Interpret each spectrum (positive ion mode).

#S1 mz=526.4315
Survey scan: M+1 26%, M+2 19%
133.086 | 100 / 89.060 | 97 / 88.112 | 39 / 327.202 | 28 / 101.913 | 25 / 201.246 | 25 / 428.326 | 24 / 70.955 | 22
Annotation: Ion formula C27H60NO8+; adduct and structure open. Class: Organooxygen compounds. (p = 0.98). Observed at 603 s. Collision energy 30.

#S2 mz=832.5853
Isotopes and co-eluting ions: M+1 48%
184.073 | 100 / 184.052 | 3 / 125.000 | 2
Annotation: Fragments are those of a phosphatidylcholine. Mass fits PC 40:7, C48H82NO8P, as [M+H]+. Observed at 605 s. Collision energy 30.

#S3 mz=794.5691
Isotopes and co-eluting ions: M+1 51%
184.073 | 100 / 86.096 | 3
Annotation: Likely formula C45H80NO8P ([M+H]+, ion C45H81NO8P+). Class: Glycerophospholipids. (p = 1.00). Observed at 606 s. Collision energy 30.

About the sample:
Sample origin: Caenorhabditis elegans
MS platform: Thermo Orbitrap ID-X Tribrid
This injection: time: day 1 adult; medium: NGM plates with OP50, 51 mM NaCl; genotype: osm-8(dr170) mutant; method: positive mode lipidomics, C18; material: whole worms (day 1 adults); sample source: C.Elegans tissue
Study: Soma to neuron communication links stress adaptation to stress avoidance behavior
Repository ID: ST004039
